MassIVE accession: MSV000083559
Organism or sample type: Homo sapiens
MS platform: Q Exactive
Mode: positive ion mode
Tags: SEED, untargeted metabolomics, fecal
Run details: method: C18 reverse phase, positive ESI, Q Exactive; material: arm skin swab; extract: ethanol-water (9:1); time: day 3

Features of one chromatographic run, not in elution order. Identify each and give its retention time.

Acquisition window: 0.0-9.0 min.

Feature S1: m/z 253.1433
{"mz": [219.1018, 201.0910, 122.0727, 191.0703, 121.0648, 237.1121, 253.1418, 173.0962, 231.0906, 235.1329, 147.0441, 159.0805, 99.0440, 135.0804, 107.0856, 109.0649, 166.0861, 217.1224, 109.1012, 123.0804, 93.0700, 175.1121, 145.1011, 81.0701, 95.0855, 71.0495, 189.1273, 125.0597, 97.0285, 153.0910, 105.0700, 133.1010, 193.1222, 125.0960, 111.0805, 149.0963], "intensity": [100, 73, 43, 37, 32, 32, 27, 26, 23, 21, 20, 20, 18, 18, 18, 16, 15, 14, 13, 13, 12, 12, 12, 12, 11, 11, 11, 11, 11, 11, 11, 11, 10, 10, 10, 10], "annotation": ["C13H15O3+ (loss of CH6O)", "C13H13O2+ (loss of CH8O2)", "C8H10O+•", "C11H11O3+ (loss of C3H10O)", "C8H9O+", "C13H17O4+ (loss of CH4)", "precursor", "C12H13O+ (loss of C2H8O3)", "", "C14H19O3+ (loss of H2O)", "", "C11H11O+ (loss of C3H10O3)", "C5H7O2+", "C9H11O+", "C8H11+", "C7H9O+", "", "C14H17O2+ (loss of 2 H2O)", "C8H13+", "", "C7H9+", "C12H15O+ (loss of C2H6O3)", "C11H13+", "C6H9+", "C7H11+", "C4H7O+", "C13H17O+ (loss of CH2O2 + H2O)", "C7H9O2+", "C5H5O2+", "C9H13O2+", "C8H9+", "", "C12H17O2+ (loss of C2H4O2)", "", "C7H11O+", "C10H13O+"]}
ID: C14H21O4+; most likely C14H20O4 as [M+H]+. No structure assigned. Retention time: 2.4 min.

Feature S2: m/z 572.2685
{"mz": [167.0703, 181.0496, 193.0859, 163.0754, 229.1435, 405.1910, 165.1275, 181.0852, 168.0737, 161.0597, 355.1544, 177.0911, 211.0968, 249.1120, 250.1154, 179.0703, 85.0285, 387.1802, 233.1175, 137.0597, 219.1015, 147.1169, 131.0491, 182.0532, 151.0754], "intensity": [100, 50, 28, 21, 14, 11, 10, 9, 9, 7, 7, 7, 6, 6, 5, 5, 5, 5, 5, 4, 4, 4, 4, 4, 4], "annotation": ["C9H11O3+", "C9H9O4+", "C11H13O3+", "C10H11O2+", "C12H21O4+", "C22H29O7+", "C11H17O+", "C10H13O3+", "", "C10H9O2+", "", "C11H13O2+", "C11H15O4+", "C14H17O4+", "", "C10H11O3+", "C4H5O2+", "", "C14H17O3+", "C8H9O2+", "C13H15O3+", "C11H15+", "C9H7O+", "", "C9H11O2+"]}
ID: C27H42NO12+; most likely C27H38O12 as [M+NH4]+. No structure assigned. Retention time: 2.2 min.
Candidates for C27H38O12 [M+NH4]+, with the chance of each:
  Ssioriside, COc1cc(CC(CO)C(COC2OCC(O)C(O)C2O)Cc2cc(OC)c(O)c(OC)c2)cc(OC)c1O 0.11
  other 0.89

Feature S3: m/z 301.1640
{"mz": [183.1016, 163.1118, 121.1012, 145.1012, 267.1588, 301.1637, 135.1168, 99.0440, 93.0699, 101.0597, 191.1066, 209.1172, 107.0855, 165.0911, 81.0701, 173.0962, 265.1433, 107.0491, 111.0441, 181.1223, 97.0648, 67.0546, 245.1382, 79.0544, 249.1484, 167.1067, 119.0855, 149.0961, 95.0855, 83.0493, 123.0804, 283.1534, 227.1279, 95.0492, 125.0598, 127.0753], "intensity": [100, 75, 73, 53, 51, 50, 47, 46, 39, 38, 37, 37, 35, 35, 34, 33, 33, 32, 30, 28, 27, 26, 26, 26, 25, 25, 24, 24, 23, 23, 23, 23, 23, 23, 21, 20], "annotation": ["C10H15O3+", "C11H15O+", "", "C11H13+", "", "precursor", "C10H15+", "C5H7O2+", "C7H9+", "C5H9O2+", "C12H15O2+", "C12H17O3+ (loss of C3H8O3)", "C8H11+", "C10H13O2+", "C6H9+", "C12H13O+", "C15H21O4+ (loss of 2 H2O)", "C7H7O+", "C6H7O2+", "C11H17O2+", "C6H9O+", "C5H7+", "C12H21O5+ (loss of C3H4O)", "C6H7+", "", "C10H15O2+", "C9H11+", "C10H13O+", "C7H11+", "C5H7O+", "", "C15H23O5+ (loss of H2O)", "C12H19O4+ (loss of C3H6O2)", "C6H7O+", "C7H9O2+", "C7H11O2+"]}
ID: The ion is C15H25O6+. Retention time: 2.2 min.

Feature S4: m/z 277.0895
{"mz": [277.0891, 245.0632, 97.0285, 113.0710, 85.0286, 114.0745, 161.0291, 186.9691, 174.9693, 260.1125, 73.0287, 69.0337, 200.0439, 235.1699, 191.0388, 258.1339, 127.0388, 177.0411, 146.0214, 145.0491, 246.0664, 173.9609, 158.9968, 143.0188, 149.0120, 98.9752, 140.0230, 87.0442, 186.0475], "intensity": [100, 13, 5, 4, 3, 3, 2, 2, 2, 2, 1, 1, 1, 1, 1, 1, 1, 1, 1, 1, 1, 1, 1, 1, 1, 1, 1, 1, 1], "annotation": ["precursor", "C8H14NaO7+ (loss of CH4O)", "C5H5O2+", "", "C4H5O2+", "", "", "", "", "", "C3H5O2+", "C4H5O+", "", "", "", "", "C6H7O3+", "", "", "C6H9O4+", "", "", "", "C2H7O7+", "", "", "", "C4H7O2+", ""]}
ID: C9H18NaO8+; most likely C9H18O8 as [M+Na]+. No structure assigned. Retention time: 0.3 min.
Candidates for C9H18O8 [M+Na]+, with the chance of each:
  2-methoxy-6-(1,2,3-trihydroxypropyl)oxane-3,4,5-triol, COC1OC(C(O)C(O)CO)C(O)C(O)C1O 0.10
  COC1(CO)OC(C(O)CO)C(O)C(O)C1O (in silico) 0.05
  other 0.85

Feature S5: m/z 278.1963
{"mz": [183.1379, 71.0494, 243.1585, 73.0651, 93.0699, 99.0804, 165.1274, 95.0855, 107.0492, 107.0855, 97.0648, 109.0648, 81.0700, 147.1168, 135.0804, 184.1413, 121.1012, 133.1012, 125.0961, 105.0699, 111.0805, 159.1170, 137.1324, 173.1324, 125.0598, 149.0961, 99.0441, 258.0829, 145.1012, 119.0856, 123.0804, 85.0649, 201.1277, 109.1012, 261.1483, 149.1326], "intensity": [100, 32, 29, 29, 26, 25, 25, 22, 21, 19, 17, 17, 16, 15, 14, 13, 13, 13, 12, 12, 12, 11, 10, 10, 10, 10, 10, 10, 9, 9, 9, 9, 9, 8, 8, 8], "annotation": ["C11H19O2+ (loss of C2H9NO3)", "C4H7O+", "C13H23O4+ (loss of H2O + NH3)", "C4H9O+", "C7H9+", "C6H11O+", "C11H17O+", "C7H11+", "C7H7O+", "C8H11+", "C6H9O+", "C7H9O+", "C6H9+", "C11H15+", "C9H11O+", "", "", "", "", "C8H9+", "C7H11O+", "C12H15+", "C10H17+", "", "C7H9O2+", "C10H13O+", "C5H7O2+", "", "C11H13+", "C9H11+", "", "C5H9O+", "", "C8H13+", "", "C11H17+"]}
ID: C13H28NO5+; most likely C13H24O5 as [M+NH4]+. No structure assigned. Retention time: 2.3 min.

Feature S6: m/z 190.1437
{"mz": [81.0701, 125.0597, 95.0491, 167.9770, 155.0703, 111.0804, 139.9823, 97.0649, 83.0493, 113.0598, 109.0649, 153.0915, 56.9653, 127.0754, 79.0544, 93.0698, 69.0340, 99.0441, 153.0549, 125.0965, 146.0417, 116.9660, 97.0285, 137.0602, 111.0441, 101.0596, 87.0441, 171.0651, 129.0546, 107.0855, 84.9597, 55.0548, 146.0600, 85.0285, 67.0547, 85.0650], "intensity": [100, 95, 79, 66, 66, 44, 43, 39, 39, 38, 36, 35, 34, 33, 32, 31, 29, 28, 26, 25, 24, 24, 23, 23, 23, 21, 21, 21, 19, 18, 18, 18, 17, 17, 16, 16], "annotation": ["C6H9+", "", "C6H7O+ (loss of C3H13NO2)", "", "", "C7H11O+ (loss of C2H9NO2)", "", "C6H9O+ (loss of C3H11NO2)", "C5H7O+", "C6H9O2+ (loss of C3H11NO)", "C7H9O+ (loss of C2H11NO2)", "", "", "C7H11O2+ (loss of C2H9NO)", "C6H7+", "C7H9+ (loss of C2H11NO3)", "C4H5O+", "C5H7O2+ (loss of C4H13NO)", "", "", "", "", "C5H5O2+ (loss of C4H15NO)", "", "", "C5H9O2+ (loss of C4H11NO)", "C4H7O2+", "", "", "C8H11+ (loss of CH9NO3)", "", "C4H7+", "", "C4H5O2+", "C5H7+", "C5H9O+"]}
ID: C9H20NO3+; most likely C9H16O3 as [M+NH4]+. No structure assigned. Retention time: 0.6 min.

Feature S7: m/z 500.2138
{"mz": [351.1440, 315.1218, 283.0961, 333.1331, 181.0497, 239.1066, 303.1228, 316.1259, 127.0391, 255.1009, 352.1473, 167.0703, 284.0997, 334.1365, 205.0855, 283.1506, 209.0962, 227.1078, 240.1098, 211.1114, 81.0337, 85.0285, 193.0856, 237.0912, 182.0527, 204.0777, 103.0391, 181.0862, 137.0599, 196.0877, 109.0284, 225.0896, 99.0439, 304.1251], "intensity": [100, 89, 81, 56, 50, 44, 21, 19, 19, 17, 17, 16, 14, 13, 11, 10, 7, 7, 7, 6, 6, 6, 6, 5, 5, 5, 5, 5, 5, 5, 4, 4, 4, 4], "annotation": ["C18H23O7+", "", "", "C18H21O6+", "C9H9O4+", "C16H15O2+", "C17H19O5+", "", "C6H7O3+", "C16H15O3+", "", "C9H11O3+", "", "", "C12H13O3+", "", "C15H13O+", "C15H15O2+", "", "C15H15O+", "C5H5O+", "C4H5O2+", "C11H13O3+", "C16H13O2+", "", "", "C4H7O3+", "C10H13O3+", "C8H9O2+", "", "C6H5O2+", "C15H13O2+", "C5H7O2+", ""]}
ID: C23H34NO11+; most likely C23H30O11 as [M+NH4]+. No structure assigned. Retention time: 1.9 min.

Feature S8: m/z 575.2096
{"mz": [575.2102, 131.0492, 163.0755, 307.1505, 291.1197, 249.1118, 250.1155, 181.0497, 251.1165, 167.0698, 443.1657, 151.0390, 164.0791, 89.0598, 132.0524, 308.1535, 252.1201, 179.0703, 225.0762, 73.0287, 307.1160, 137.0595, 133.0857, 101.0598, 219.1009, 207.0652, 197.0803, 151.0754], "intensity": [100, 16, 16, 10, 8, 6, 3, 3, 3, 2, 2, 2, 2, 2, 2, 2, 2, 2, 1, 1, 1, 1, 1, 1, 1, 1, 1, 1], "annotation": ["precursor", "C9H7O+", "C10H11O2+", "", "C14H20NaO5+", "C14H17O4+", "", "C9H9O4+", "", "C9H11O3+", "C22H28NaO8+", "C8H7O3+", "", "C4H9O2+", "", "", "", "C10H11O3+", "C11H13O5+", "C3H5O2+", "", "C8H9O2+", "", "C5H9O2+", "", "C11H11O4+", "C10H13O4+", "C9H11O2+"]}
ID: C27H36NaO12+; most likely C27H36O12 as [M+Na]+. No structure assigned. Retention time: 2.1 min.
Candidates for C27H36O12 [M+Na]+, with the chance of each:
  Lyoniside, COc1cc(C2c3c(cc(OC)c(O)c3OC)CC(CO)C2COC2OCC(O)C(O)C2O)cc(OC)c1O 0.10
  other 0.90

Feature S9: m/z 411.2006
{"mz": [225.1099, 253.1056, 209.0785, 181.0833, 226.1140, 140.0680], "intensity": [100, 25, 15, 15, 13, 6], "annotation": ["C10H18NaO4+", "", "C9H14NaO4+", "C8H14NaO3+", "", ""]}
ID: C19H32NaO8+; most likely C19H32O8 as [M+Na]+. No structure assigned. Retention time: 1.2 min.

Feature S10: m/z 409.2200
{"mz": [409.2203, 391.2098, 89.0598, 133.0859, 392.2119, 87.0441, 95.0491, 99.0440, 103.0391, 125.0964, 107.0856, 109.0649, 107.0491, 59.0497, 373.1988, 123.0805, 97.0647, 83.0493, 148.0752, 81.0700, 93.0699, 163.1117, 127.0753, 95.0855, 121.0651, 71.0496, 139.0751, 113.0598, 177.1122, 151.0751, 109.1011, 149.0964, 111.0805, 125.0595, 153.0913, 135.0804], "intensity": [100, 10, 3, 2, 2, 2, 2, 2, 2, 2, 1, 1, 1, 1, 1, 1, 1, 1, 1, 1, 1, 1, 1, 1, 1, 1, 1, 1, 1, 1, 1, 1, 1, 1, 1, 1], "annotation": ["precursor", "C20H32NaO6+ (loss of H2O)", "C4H9O2+", "", "", "C4H7O2+", "C6H7O+", "C5H7O2+", "C4H7O3+", "", "C8H11+", "C7H9O+", "C7H7O+", "C3H7O+", "", "", "C6H9O+", "C5H7O+", "", "C6H9+", "C7H9+", "C11H15O+", "C7H11O2+", "C7H11+", "C8H9O+", "C4H7O+", "C8H11O2+", "C6H9O2+", "C8H17O4+", "C9H11O2+", "C8H13+", "C10H13O+", "C7H11O+", "C7H9O2+", "C9H13O2+", "C9H11O+"]}
ID: C20H34NaO7+; most likely C20H34O7 as [M+Na]+. No structure assigned. Retention time: 2.3 min.

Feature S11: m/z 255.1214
{"mz": [255.1206, 237.1122, 219.1019, 125.0597, 99.0441, 109.0648, 177.0911, 191.1065, 111.0805, 135.0441, 149.0962, 123.0805, 95.0492, 107.0855, 97.0649, 153.0910, 121.0649, 159.0807, 209.1174, 195.1017, 135.0806, 173.0961, 95.0855, 139.0754, 81.0701, 169.0858, 93.0699, 71.0495, 151.0756, 131.0856, 201.0911, 125.0960, 237.1476, 219.1365, 238.1163, 239.0919], "intensity": [100, 58, 51, 39, 36, 36, 34, 33, 29, 22, 22, 20, 18, 18, 17, 17, 17, 17, 16, 16, 16, 15, 15, 14, 13, 13, 12, 12, 12, 12, 11, 11, 11, 11, 10, 10], "annotation": ["precursor", "C13H17O4+ (loss of H2O)", "C13H15O3+ (loss of 2 H2O)", "C7H9O2+", "C5H7O2+", "C7H9O+", "C11H13O2+ (loss of C2H6O3)", "C12H15O2+ (loss of CH2O2 + H2O)", "C7H11O+", "C8H7O2+", "C10H13O+", "", "C6H7O+", "C8H11+", "C6H9O+", "C9H13O2+", "C8H9O+", "C11H11O+ (loss of C2H8O4)", "C12H17O3+ (loss of CH2O2)", "C11H15O3+ (loss of C2H4O2)", "C9H11O+", "C12H13O+ (loss of CH6O4)", "C7H11+", "C8H11O2+", "C6H9+", "C9H13O3+ (loss of C4H6O2)", "C7H9+", "C4H7O+", "C9H11O2+", "C10H11+", "C13H13O2+ (loss of 3 H2O)", "", "", "", "", "C12H15O5+ (loss of CH4)"]}
ID: Best ion formula, uncertain: C13H19O5+. Retention time: 1.9 min.

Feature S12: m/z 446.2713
{"mz": [125.0961, 143.1066, 107.0855, 99.0441, 59.0496, 123.0804, 153.0909, 95.0492, 71.0494, 109.0648, 85.0649, 127.0754, 93.0699, 149.0962, 127.1117, 151.0754, 83.0493, 123.0440, 393.2249, 95.0855, 81.0700, 97.0648, 121.1012, 109.1010, 163.1118, 155.1068, 133.1012, 209.1172, 97.1012, 165.0909, 111.0804, 167.1068, 137.0961, 125.0598, 119.0854, 135.0805], "intensity": [100, 84, 61, 45, 37, 37, 36, 35, 34, 34, 30, 29, 27, 26, 26, 24, 24, 24, 23, 23, 23, 22, 22, 22, 21, 20, 20, 20, 20, 20, 19, 19, 18, 18, 18, 18], "annotation": ["", "C8H15O2+", "C8H11+", "C5H7O2+", "C3H7O+", "", "C9H13O2+", "C6H7O+", "C4H7O+", "C7H9O+", "C5H9O+", "C7H11O2+", "C7H9+", "C10H13O+", "C8H15O+", "C9H11O2+", "C5H7O+", "C7H7O2+", "C22H33O6+ (loss of 2 H2O + NH3)", "C7H11+", "C6H9+", "C6H9O+", "", "C8H13+", "C11H15O+", "C9H15O2+", "", "C12H17O3+", "C7H13+", "C10H13O2+", "C7H11O+", "C10H15O2+", "C9H13O+", "C7H9O2+", "C9H11+", "C9H11O+"]}
ID: C22H40NO8+; most likely C22H36O8 as [M+NH4]+. No structure assigned. Retention time: 2.6 min.
Candidates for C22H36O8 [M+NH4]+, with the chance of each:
  CC1(C)OCC(C2OC(C)(C)OC2C=CC2OC(C)(C)OC2C2COC(C)(C)O2)O1 0.11
  CCOC(=O)CC1OC2CC3OC4COC(C)(C)OC4CCC3OC2(C)CC1(C)O 0.03
  other 0.86

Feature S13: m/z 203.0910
{"mz": [139.0753, 167.0703, 111.0804, 93.0699, 83.0856, 140.0787, 62.0605, 121.0648], "intensity": [100, 30, 19, 16, 11, 10, 5, 5], "annotation": ["C8H11O2+ (loss of CH2O2 + H2O)", "C9H11O3+ (loss of 2 H2O)", "C7H11O+ (loss of C2H4O4)", "C7H9+", "C6H11+", "", "", "C8H9O+ (loss of CH6O4)"]}
ID: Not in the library, but it fragments like Azelaic acid (O=C(O)CCCCCCCC(=O)O) offset by +13.9793 = +O -H2. Likely C9H14O5, observed as [M+H]+. The scaffold is a hypothesis. Retention time: 1.6 min.

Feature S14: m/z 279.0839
{"mz": [279.0841, 149.0231, 101.0596, 179.1065, 233.0806, 57.0704, 83.0492, 225.1116, 95.0491, 109.0649, 125.0959, 81.0700, 123.0802, 141.0910, 207.1008, 99.0439, 125.0596, 135.0805, 149.0965, 197.1165, 109.1010, 243.1223, 95.0856, 183.1019, 151.0755, 105.0696, 213.9227, 229.0389, 261.0709, 69.0701, 247.1078, 133.1014, 55.0548, 155.1066, 215.0580, 165.0911], "intensity": [100, 25, 10, 9, 8, 7, 7, 7, 7, 7, 7, 6, 6, 6, 6, 4, 4, 4, 4, 4, 3, 3, 3, 3, 3, 3, 3, 3, 3, 3, 3, 3, 3, 3, 2, 2], "annotation": ["precursor", "C8H5O3+", "C5H9O2+", "", "", "C4H9+", "C5H7O+", "", "C6H7O+", "C7H9O+", "", "C6H9+", "", "C8H13O2+", "", "C5H7O2+", "C7H9O2+", "C9H11O+", "C10H13O+", "", "C8H13+", "", "C7H11+", "C10H15O3+ (loss of C2HNaO3)", "C9H11O2+", "C8H9+", "", "", "", "C5H9+", "", "", "C4H7+", "C9H15O2+", "", "C10H13O2+"]}
ID: C12H16NaO6+; most likely C12H16O6 as [M+Na]+. No structure assigned. Retention time: 1.2 min.

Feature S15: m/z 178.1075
{"mz": [143.0703, 97.0648, 125.0598, 147.0440, 113.0597, 119.0492, 69.0702, 105.0335, 131.0703, 161.0814, 115.0754, 85.0649, 73.0287, 91.0544, 128.9508, 83.0495, 56.9653, 137.0598, 85.0286, 144.0737, 95.0492, 58.0656, 146.9614, 149.0120, 151.0754, 71.0493, 161.0604, 81.0701, 135.9451, 55.0184, 99.0443, 98.0681, 126.0632, 133.1013, 133.0650, 59.0496], "intensity": [100, 88, 77, 67, 58, 55, 38, 29, 27, 19, 17, 17, 13, 13, 12, 10, 9, 9, 9, 9, 8, 8, 7, 7, 6, 6, 6, 6, 6, 6, 6, 6, 5, 5, 5, 5], "annotation": ["C7H11O3+ (loss of H2O + NH3)", "C6H9O+ (loss of CH7NO3)", "C7H9O2+ (loss of 2 H2O + NH3)", "", "C6H9O2+ (loss of CH7NO2)", "", "C5H9+", "", "C6H11O3+ (loss of CH5NO)", "C7H13O4+ (loss of NH3)", "C6H11O2+ (loss of CH5NO2)", "C5H9O+ (loss of C2H7NO3)", "C3H5O2+", "", "", "C5H7O+ (loss of C2H9NO3)", "", "", "C4H5O2+ (loss of C3H11NO2)", "", "C6H7O+ (loss of CH9NO3)", "", "", "", "", "C4H7O+", "", "C6H9+ (loss of CH7NO4)", "", "C3H3O+", "C5H7O2+ (loss of C2H9NO2)", "", "", "", "", "C3H7O+"]}
ID: C7H16NO4+; most likely C7H12O4 as [M+NH4]+. No structure assigned. Retention time: 0.4 min.

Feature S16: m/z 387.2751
{"mz": [277.2160, 81.0701, 125.0962, 107.0856, 109.1013, 67.0546, 93.0700, 95.0856, 369.2644, 83.0857, 111.0805, 165.1276, 69.0703, 97.1013, 121.1013, 147.1170, 351.2541, 99.0806, 79.0545, 71.0859, 97.0649, 133.1013, 135.1169, 123.0805, 119.0856, 151.1119, 229.1432, 55.0548, 113.0962, 351.2164, 137.0961, 149.1326, 163.1120, 181.1225, 99.0442, 105.0700], "intensity": [100, 75, 67, 59, 59, 57, 55, 54, 45, 44, 44, 43, 41, 41, 40, 40, 39, 34, 32, 32, 32, 30, 30, 29, 29, 29, 29, 29, 27, 25, 25, 24, 24, 24, 23, 23], "annotation": ["C18H29O2+", "C6H9+", "", "C8H11+", "C8H13+", "C5H7+", "C7H9+", "C7H11+", "C21H37O5+ (loss of H2O)", "C6H11+", "C7H11O+", "C11H17O+", "C5H9+", "C7H13+", "", "C11H15+", "C21H35O4+ (loss of 2 H2O)", "C6H11O+", "C6H7+", "C5H11+", "C6H9O+", "", "C10H15+", "", "C9H11+", "C10H15O+", "C12H21O4+", "C4H7+", "C7H13O+", "", "C9H13O+", "C11H17+", "C11H15O+", "C11H17O2+", "C5H7O2+", "C8H9+"]}
ID: C21H39O6+; most likely C21H38O6 as [M+H]+. No structure assigned. Retention time: 2.8 min.
